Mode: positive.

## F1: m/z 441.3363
+++ (> 33 %) | 300.2611; 165.0909 [C10H13O2+]; 109.1011 [C8H13+]; 95.0854 [C7H11+]; 81.0700 [C6H9+]
++ (8–33 %) | 319.1941; 189.1637 [C14H21+]; 177.1637 [C13H21+]; 149.0959 [C10H13O+]; 135.1165; 121.1011; 119.0854 [C9H11+]; 107.0854 [C8H11+]; 105.0698 [C8H9+]
ID: The ion is C29H45O3+. (p = 0.98). Observed at 259 s.

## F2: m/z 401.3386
+++ (> 33 %) | 115.0865 [C5H11N2O+]; 70.0654 [C4H8N+]
++ (8–33 %) | 401.3381 [precursor]; 383.3283; 365.3166 [C22H41N2O2+ (loss of 2 H2O)]; 116.0705 [C5H10NO2+]
+ (≤ 8 %) | 135.1165; 121.1011; 109.1010 [C8H13+]; 107.0854 [C8H11+]; 95.0854 [C7H11+]; 85.0647 [C5H9O+]; 83.0856 [C6H11+]; 81.0700 [C6H9+]
ID: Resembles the [M+H]+ spectrum of FA 17:1 amide of ornithine (m/z 383.3268); the precursor differs by +H2O. Ion formula C22H45N2O4+. Suggests water added: a hydrated form, or a less dehydrated ion of the same compound. The scaffold is a hypothesis. Observed at 259 s.

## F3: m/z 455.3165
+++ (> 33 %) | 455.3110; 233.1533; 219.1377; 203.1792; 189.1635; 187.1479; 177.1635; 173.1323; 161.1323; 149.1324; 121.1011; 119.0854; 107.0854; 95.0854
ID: No confident match or formula. Observed at 260 s.

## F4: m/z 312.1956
+++ (> 33 %) | 312.1954 [precursor]; 156.0807 [C11H10N+]; 130.0650 [C9H8N+]
++ (8–33 %) | 294.1850 [C20H24NO+ (loss of H2O)]; 170.0962 [C12H12N+]; 168.0806 [C12H10N+]; 129.0697 [C10H9+]; 81.0700 [C6H9+]
+ (≤ 8 %) | 182.0964 [C13H12N+]; 180.0802 [C13H10N+]; 169.0881; 155.0727; 95.0855 [C7H11+]; 93.0698 [C7H9+]
ID: The ion is C20H26NO2+. (p = 0.99). Observed at 261 s.

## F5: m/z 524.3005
+++ (> 33 %) | 371.2575 [C24H35O3+]; 325.2523 [C23H33O+]; 147.1166 [C11H15+]; 145.1010 [C11H13+]
++ (8–33 %) | 524.3005 [precursor]; 353.2472 [C24H33O2+]; 335.2375 [C24H31O+]; 307.2410 [C23H31+]; 213.1641 [C16H21+]; 211.1478 [C16H19+]; 199.1478 [C15H19+]; 161.1323 [C12H17+]; 136.0392 [C7H6NO2+]; 105.0697 [C8H9+]
ID: Formula only (level 4): ion C31H42NO6+; adduct uncertain. Observed at 261 s.

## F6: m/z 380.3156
+++ (> 33 %) | 380.3160 [precursor]
++ (8–33 %) | 318.2788 [C21H36NO+ (loss of C2H6O2)]; 167.0940 [C9H13NO2+•]
+ (≤ 8 %) | 336.2885 [C21H38NO2+ (loss of C2H4O)]; 274.2527 [C19H32N+]; 222.1483 [C13H20NO2+]; 208.1328 [C12H18NO2+]; 194.1167 [C11H16NO2+]; 181.1094; 180.1014 [C10H14NO2+]; 166.0858 [C9H12NO2+]; 152.0704 [C8H10NO2+]; 136.0755 [C8H10NO+]; 81.0701 [C6H9+]
ID: Best ion formula, uncertain: C23H42NO3+. (p = 0.67). Observed at 264 s.

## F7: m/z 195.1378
+++ (> 33 %) | 195.1380 [precursor]; 121.0647 [C8H9O+ (loss of C4H10O)]; 81.0336 [C5H5O+]
++ (8–33 %) | 133.1010; 131.0854 [C10H11+ (loss of C2H8O2)]; 117.0698 [C9H9+ (loss of C3H10O2)]; 107.0855 [C8H11+ (loss of C4H8O2)]; 95.0855 [C7H11+]; 95.0491 [C6H7O+]; 93.0699 [C7H9+]; 91.0542 [C7H7+]; 83.0492 [C5H7O+]; 81.0700 [C6H9+]; 79.0544 [C6H7+]
ID: The ion is C12H19O2+. (p = 1.00). Observed at 265 s.

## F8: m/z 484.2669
+++ (> 33 %) | 299.2577 [C18H35O3+]; 88.0393 [C3H6NO2+]
++ (8–33 %) | 379.2244 [C18H36O6P+]; 155.0102 [C3H8O5P+]; 106.0497 [C3H8NO3+]; 98.9841 [H4O4P+]; 95.0855 [C7H11+]; 85.1011 [C6H13+]; 81.0700 [C6H9+]; 71.0857 [C5H11+]
+ (≤ 8 %) | 312.2523 [C18H34NO3+]; 225.2208 [C15H29O+]; 173.0206; 109.1010 [C8H13+]
ID: [M+H]+ of LPS 15:0, C21H42NO9P. (p = 0.97). Observed at 266 s.

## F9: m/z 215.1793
+++ (> 33 %) | 215.1793 [precursor]
++ (8–33 %) | 173.1323 [C13H17+ (loss of C3H6)]; 159.1167 [C12H15+ (loss of C4H8)]; 145.1010 [C11H13+ (loss of C5H10)]; 133.1010; 121.1011; 119.0854 [C9H11+ (loss of C7H12)]; 107.0854 [C8H11+]; 105.0698 [C8H9+]; 95.0855 [C7H11+]
+ (≤ 8 %) | 131.0853 [C10H11+ (loss of C6H12)]; 109.1011 [C8H13+]; 93.0698 [C7H9+]; 81.0700 [C6H9+]
ID: The ion is C16H23+. (p = 1.00). Observed at 268 s.

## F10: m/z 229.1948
+++ (> 33 %) | 229.1950 [precursor]
++ (8–33 %) | 173.1324 [C13H17+ (loss of C4H8)]; 159.1168 [C12H15+ (loss of C5H10)]; 147.1167 [C11H15+ (loss of C6H10)]; 135.1166; 133.1010; 121.1011; 119.0854 [C9H11+]; 107.0854 [C8H11+]; 105.0698 [C8H9+]; 95.0854 [C7H11+]; 81.0700 [C6H9+]
+ (≤ 8 %) | 187.1481 [C14H19+ (loss of C3H6)]; 145.1011 [C11H13+ (loss of C6H12)]
ID: The ion is C17H25+. (p = 0.99). Observed at 269 s.

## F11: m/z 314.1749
+++ (> 33 %) | 314.1746 [precursor]; 161.0595 [C10H9O2+]; 131.0490 [C9H7O+]
++ (8–33 %) | 138.0911 [C8H12NO+]; 135.0438 [C8H7O2+]; 112.0755 [C6H10NO+]; 103.0541 [C8H7+]; 86.0965 [C5H12N+]
+ (≤ 8 %) | 201.0909 [C13H13O2+]; 95.0854 [C7H11+]; 85.1012 [C6H13+]; 84.0808 [C5H10N+]; 81.0700 [C6H9+]; 71.0857 [C5H11+]
ID: The ion is C19H24NO3+. Likely class: Benzodioxoles. (p = 1.00). Observed at 270 s.

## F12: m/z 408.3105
+++ (> 33 %) | 373.2733 [C24H37O3+ (loss of H2O + NH3)]; 355.2628 [C24H35O2+ (loss of 2 H2O + NH3)]; 337.2522 [C24H33O+ (loss of H9NO3)]
++ (8–33 %) | 408.3098 [precursor]; 319.2416 [C24H31+ (loss of H11NO4)]; 213.1635 [C16H21+]
+ (≤ 8 %) | 161.1323 [C12H17+]; 159.1167 [C12H15+]; 147.1166 [C11H15+]; 145.1011 [C11H13+]; 133.1010; 121.1010; 107.0854 [C8H11+]; 95.0855 [C7H11+]
ID: The ion is C24H42NO4+. Likely class: Steroids and steroid derivatives. (p = 1.00). Observed at 271 s.

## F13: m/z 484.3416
+++ (> 33 %) | 448.3204 [C30H42NO2+ (loss of 2 H2O)]
++ (8–33 %) | 339.2681 [C24H35O+]; 321.2576 [C24H33+]; 215.1792 [C16H23+]; 192.1018 [C11H14NO2+]; 147.1169 [C11H15+]; 136.0392; 135.1164; 133.1006; 110.0599 [C6H8NO+]; 108.0443; 107.0854 [C8H11+]; 95.0854 [C7H11+]; 81.0700 [C6H9+]
ID: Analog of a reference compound (CC(CCC(=O)Oc1ccc(O)cc1)C1CCC2C3C(O)CC4CC(O)CCC4(C)C3CCC12C); mass difference -0.9840, +HN -O. So [M+H]+ of C30H45NO4. The scaffold is a hypothesis. Observed at 272 s.

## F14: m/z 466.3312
+++ (> 33 %) | 448.3197 [C30H42NO2+ (loss of H2O)]; 339.2679
++ (8–33 %) | 321.2575 [C24H33+]; 215.1793 [C16H23+]; 192.1011; 161.1323 [C12H17+]; 147.1165 [C11H15+]; 119.0855 [C9H11+]; 110.0599 [C6H8NO+]; 108.0444; 107.0855 [C8H11+]; 95.0854 [C7H11+]; 93.0697 [C7H9+]; 81.0699 [C6H9+]
ID: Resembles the [M+H]+ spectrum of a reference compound (CC(CCCNc1ccc(O)cc1)C1CCC2C3CC(O)C4CC(O)CCC4(C)C3CCC12C, m/z 470.3629); the precursor differs by -H4. That gives C30H43NO3 ([M+H]+). Treat the relationship as a lead only. Observed at 272 s.

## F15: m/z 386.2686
+++ (> 33 %) | 386.2688 [precursor]
++ (8–33 %) | 368.2578 [C24H34NO2+ (loss of H2O)]; 233.2262 [C17H29+]; 226.2527; 192.0653 [C10H10NO3+]; 174.0548 [C10H8NO2+]; 166.0497 [C8H8NO3+]; 149.1324 [C11H17+]; 135.1166; 121.1010; 107.0854 [C8H11+]; 95.0854 [C7H11+]; 93.0698 [C7H9+]; 81.0700 [C6H9+]
ID: The ion is C24H36NO3+. (p = 0.98). Observed at 272 s.

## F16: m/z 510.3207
+++ (> 33 %) | 492.3103 [C31H42NO4+ (loss of H2O)]; 339.2680 [C24H35O+]; 236.0916 [C12H14NO4+]
++ (8–33 %) | 201.1634 [C15H21+]; 175.1479 [C13H19+]; 161.1323 [C12H17+]; 147.1166 [C11H15+]; 135.1166; 133.1011; 121.1010; 107.0854 [C8H11+]; 95.0854 [C7H11+]; 93.0698 [C7H9+]; 81.0700 [C6H9+]
ID: Best ion formula, uncertain: C31H44NO5+. (p = 0.70). Observed at 273 s.

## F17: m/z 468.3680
+++ (> 33 %) | 415.3202 [C27H43O3+ (loss of 2 H2O + NH3)]; 397.3098 [C27H41O2+ (loss of H9NO3)]
++ (8–33 %) | 213.1636 [C16H21+]; 159.1167 [C12H15+]; 145.1010 [C11H13+]
+ (≤ 8 %) | 227.1795 [C17H23+]; 199.1479 [C15H19+]; 147.1165 [C11H15+]; 133.1009; 119.0854 [C9H11+]; 109.1013 [C8H13+]; 107.0856 [C8H11+]; 95.0854 [C7H11+]; 81.0700 [C6H9+]
ID: [M+NH4]+, C27H46O5, CC(CCCC(C)C1CCC2C3C(O)CC4CC(O)CCC4(C)C3CC(O)C12C)C(=O)O, trihydroxycholestanoic acid [level 2]. Compound class: Lipids and lipid-like molecules / Steroids and steroid derivatives. Observed at 275 s.

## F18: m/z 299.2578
+++ (> 33 %) | 299.2600 [precursor]
++ (8–33 %) | 123.1169; 121.1012; 109.1010 [C8H13+]; 97.1010 [C7H13+]; 95.0855 [C7H11+]; 93.0699 [C7H9+]; 85.1012 [C6H13+]; 83.0856 [C6H11+]; 81.0700 [C6H9+]; 71.0858 [C5H11+]
+ (≤ 8 %) | 133.1013; 111.1169 [C8H15+]; 81.0336
ID: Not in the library, but it fragments like FA 18:2;O offset by +2.0157 = +H2. So [M+H]+ of C18H34O3. The link is tentative. Observed at 275 s.

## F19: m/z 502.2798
+++ (> 33 %) | 484.2686 [C28H38NO6+ (loss of H2O)]; 424.2474 [C26H34NO4+ (loss of C2H6O3)]; 406.2374 [C26H32NO3+ (loss of C2H8O4)]
++ (8–33 %) | 466.2579 [C28H36NO5+ (loss of 2 H2O)]; 300.1227 [C17H18NO4+]
+ (≤ 8 %) | 448.2485 [C28H34NO4+ (loss of 3 H2O)]; 298.1078 [C17H16NO4+]; 282.1122 [C17H16NO3+]; 246.0763 [C13H12NO4+]; 228.0661; 95.0852; 93.0698 [C7H9+]; 81.0699 [C6H9+]; 79.0543
ID: The ion is C28H40NO7+. (p = 1.00). Observed at 276 s.

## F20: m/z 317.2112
+++ (> 33 %) | 299.2360; 191.1063 [C12H15O2+]; 151.0752 [C9H11O2+]; 133.1011; 109.1011 [C8H13+]; 107.0854 [C8H11+]; 105.0698 [C8H9+]; 95.0854 [C7H11+]; 95.0491 [C6H7O+]; 93.0698 [C7H9+]; 91.0542 [C7H7+]; 81.0700 [C6H9+]; 81.0336 [C5H5O+]; 79.0543 [C6H7+]
ID: Likely formula C20H28O3 ([M+H]+, ion C20H29O3+). (p = 0.82). Observed at 277 s.
Possible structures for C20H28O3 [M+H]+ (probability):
  15% Hardwickic acid, CC1CCC2(C)C(C(=O)O)=CCCC2C1(C)CCc1ccoc1
  9% CC1=CCCC2C1(C)CCC(C(=O)O)C2(C)CCc1ccoc1
  7% C=C1CCC2C(C)(C(=O)O)CCCC2(C)C1CCc1ccoc1
  5% CC1=CCCC2C1(C(=O)O)CCC(C)C2(C)CCc1ccoc1
  64% something else

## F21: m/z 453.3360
+++ (> 33 %) | 299.2577 [C18H35O3+]; 155.0102; 95.0854 [C7H11+]
++ (8–33 %) | 453.3395 [precursor]; 435.2505; 201.1635 [C15H21+]; 161.1327 [C12H17+]; 147.1166 [C11H15+]; 119.0852 [C9H11+]; 109.1010 [C8H13+]; 98.9841; 83.0493 [C5H7O+]; 81.0700 [C6H9+]; 71.0858 [C5H11+]
ID: The ion is C30H45O3+. (p = 0.93). Observed at 277 s.
Possible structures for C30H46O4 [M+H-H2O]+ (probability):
  11% enoxolone, CC1(C(=O)O)CCC2(C)CCC3(C)C(=CC(=O)C4C5(C)CCC(O)C(C)(C)C5CCC43C)C2C1
  89% something else

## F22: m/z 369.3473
+++ (> 33 %) | 369.3473 [precursor]; 310.2737 [C19H36NO2+ (loss of C3H9N)]; 100.0756 [C5H10NO+]; 83.0492 [C5H7O+]
++ (8–33 %) | 177.0547
+ (≤ 8 %) | 285.1122; 161.0592; 149.0958 [C10H13O+]; 145.0283; 107.0854; 105.0698; 95.0855 [C7H11+]; 81.0700 [C6H9+]; 72.0446 [C3H6NO+]
ID: The ion is C22H45N2O2+. (p = 0.98). Observed at 278 s.

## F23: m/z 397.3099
+++ (> 33 %) | 397.3098 [precursor]
++ (8–33 %) | 213.1635 [C16H21+]; 159.1167 [C12H15+]; 147.1167 [C11H15+]; 145.1010 [C11H13+]; 133.1010; 119.0855 [C9H11+]; 109.1011 [C8H13+]; 107.0855 [C8H11+]; 105.0698 [C8H9+]; 97.1011 [C7H13+]; 95.0854 [C7H11+]; 93.0698 [C7H9+]; 81.0699 [C6H9+]
ID: The ion is C27H41O2+. Likely class: Steroids and steroid derivatives. (p = 1.00). Observed at 278 s.

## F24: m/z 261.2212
+++ (> 33 %) | 261.2210 [precursor]; 243.2104 [C18H27+ (loss of H2O)]; 121.1011; 107.0854 [C8H11+]; 93.0698 [C7H9+]; 81.0700 [C6H9+]; 79.0543 [C6H7+]
++ (8–33 %) | 163.1479 [C12H19+ (loss of C6H10O)]; 149.1323 [C11H17+]; 135.1166; 131.0854 [C10H11+]; 105.0698 [C8H9+]; 95.0854 [C7H11+]; 91.0541 [C7H7+]
ID: The ion is C18H29O+. (p = 1.00). Observed at 279 s.

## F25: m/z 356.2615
+++ (> 33 %) | 135.1163; 121.1011; 109.1010 [C8H13+]; 107.0853 [C8H11+]; 95.0854 [C7H11+]; 93.0698 [C7H9+]; 81.0700 [C6H9+]; 79.0544 [C6H7+]
++ (8–33 %) | 339.2346 [C20H35O2S+ (loss of NH3)]; 133.1011; 105.0698 [C8H9+]; 94.0730; 91.0539 [C7H7+]; 81.0336 [C5H5O+]
ID: Best formula C20H37NO2S as [M+H]+; not identified further. Observed at 280 s.

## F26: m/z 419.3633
+++ (> 33 %) | 401.3518 [C26H45N2O+ (loss of H2O)]; 86.0964 [C5H12N+]; 84.0808 [C5H10N+]
++ (8–33 %) | 419.3636 [precursor]; 389.1841; 384.3256 [C26H42NO+ (loss of H2O + NH3)]; 122.0600 [C7H8NO+]; 95.0856 [C7H11+]; 81.0700 [C6H9+]
+ (≤ 8 %) | 149.0960 [C10H13O+]; 110.0598 [C6H8NO+]; 109.1010 [C8H13+]; 93.0698 [C7H9+]; 82.0653 [C5H8N+]
ID: The ion is C26H47N2O2+. (p = 0.99). Observed at 280 s.

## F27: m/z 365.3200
+++ (> 33 %) | 365.3200 [precursor]
++ (8–33 %) | 255.2103 [C19H27+]; 253.1947 [C19H25+]; 173.1321 [C13H17+]; 159.1165 [C12H15+]; 147.1166 [C11H15+]; 145.1010 [C11H13+]; 119.0853 [C9H11+]; 109.1010 [C8H13+]; 107.0853 [C8H11+]; 105.0698 [C8H9+]; 95.0854 [C7H11+]; 93.0697 [C7H9+]; 81.0699 [C6H9+]
ID: The ion is C27H41+. Likely class: Steroids and steroid derivatives. (p = 0.99). Observed at 281 s.

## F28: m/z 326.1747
+++ (> 33 %) | 326.1747 [precursor]; 165.1147 [C10H15NO+•]; 131.0490 [C9H7O+]; 98.0600 [C5H8NO+]
++ (8–33 %) | 161.0595 [C10H9O2+]; 150.0910 [C9H12NO+]; 103.0541 [C8H7+]; 72.0809 [C4H10N+]; 70.0653 [C4H8N+]
+ (≤ 8 %) | 255.1021; 227.1065 [C15H15O2+ (loss of C5H9NO)]; 137.0834; 124.0754; 81.0700
ID: The ion is C20H24NO3+. Likely class: Benzodioxoles. (p = 1.00). Observed at 281 s.

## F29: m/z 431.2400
+++ (> 33 %) | 431.2397 [precursor]
++ (8–33 %) | 329.2082 [C19H30NaO3+]; 195.1376 [C12H19O2+]
+ (≤ 8 %) | 371.2202; 353.2084 [C21H30NaO3+ (loss of C2H6O3)]; 196.1413; 151.0753 [C9H11O2+]; 121.0645 [C8H9O+]; 109.1010 [C8H13+]; 95.0855 [C7H11+]; 93.0698 [C7H9+]; 81.0700 [C6H9+]; 81.0336 [C5H5O+]; 79.0543 [C6H7+]
ID: Likely formula C23H36O6 ([M+Na]+, ion C23H36NaO6+). (p = 0.94). Observed at 282 s.

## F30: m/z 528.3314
+++ (> 33 %) | 492.3101 [C31H42NO4+ (loss of 2 H2O)]
++ (8–33 %) | 339.2677 [C24H35O+]; 321.2572 [C24H33+]; 236.0914 [C12H14NO4+]; 215.1791 [C16H23+]; 161.1322 [C12H17+]; 147.1166 [C11H15+]; 136.0391 [C7H6NO2+]; 135.1165; 133.1010; 121.1010; 119.0853 [C9H11+]; 107.0853 [C8H11+]; 95.0854 [C7H11+]
ID: Likely formula C31H45NO6 ([M+H]+, ion C31H46NO6+). Likely class: Steroids and steroid derivatives. (p = 0.88). Observed at 283 s.
Possible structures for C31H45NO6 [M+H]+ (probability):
  15% CC(CCC(=O)Nc1ccc(O)c(C(=O)O)c1)C1CCC2C3CCC4CC(O)CCC4(C)C3CC(O)C12C (in silico)
  6% CC(CCC(=O)Nc1ccc(O)c(C(=O)O)c1)C1CCC2C3C(O)CC4CC(O)CCC4(C)C3CCC12C
  79% something else

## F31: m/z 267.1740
+++ (> 33 %) | 267.1740 [precursor]; 197.0957 [C14H13O+ (loss of C5H10)]
++ (8–33 %) | 225.1273 [C16H17O+ (loss of C3H6)]; 211.1115 [C15H15O+ (loss of C4H8)]; 183.0801 [C13H11O+ (loss of C6H12)]; 169.1010 [C13H13+ (loss of C6H10O)]
+ (≤ 8 %) | 239.1790 [C18H23+ (loss of CO)]; 239.1428 [C17H19O+ (loss of C2H4)]; 224.1553; 224.1188; 197.1321 [C15H17+ (loss of C4H6O)]; 183.1161 [C14H15+ (loss of C5H8O)]; 182.0719; 179.0852 [C14H11+ (loss of C5H12O)]
ID: The ion is C19H23O+. (p = 1.00). Observed at 283 s.

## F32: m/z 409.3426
+++ (> 33 %) | 409.3436 [precursor]; 84.0808 [C5H10N+]
++ (8–33 %) | 346.3102 [C23H40NO+ (loss of CH5NO2)]; 130.0861 [C6H12NO2+]
+ (≤ 8 %) | 187.1477; 175.1115; 161.0960; 149.0958 [C10H13O+]; 147.1123 [C6H15N2O2+]; 109.1011; 107.0851; 95.0855 [C7H11+]; 93.0697; 81.0699 [C6H9+]
ID: Likely formula C24H44N2O3 ([M+H]+, ion C24H45N2O3+). Likely class: Carboxylic acids and derivatives. (p = 0.95). Observed at 285 s.

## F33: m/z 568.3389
+++ (> 33 %) | 184.0731 [C5H15NO4P+]
++ (8–33 %) | 124.9997 [C2H6O4P+]; 86.0964 [C5H12N+]
+ (≤ 8 %) | 568.3463; 104.1068; 98.9841; 71.0731
ID: lysophosphatidylcholine; LPC 22:6; C30H50NO7P; [M+H]+. Observed at 286 s.

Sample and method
Organisms in the study include: Homo sapiens, Solanum lycopersicum
MS platform: Q Exactive
Material: mixture of extracts
Method: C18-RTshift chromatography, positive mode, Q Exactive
Extract: 70/30 methanol/water, SPE
Group: mixture percent fecal 1_fecal 2_tomato_serum: 75_0_0_25
Study: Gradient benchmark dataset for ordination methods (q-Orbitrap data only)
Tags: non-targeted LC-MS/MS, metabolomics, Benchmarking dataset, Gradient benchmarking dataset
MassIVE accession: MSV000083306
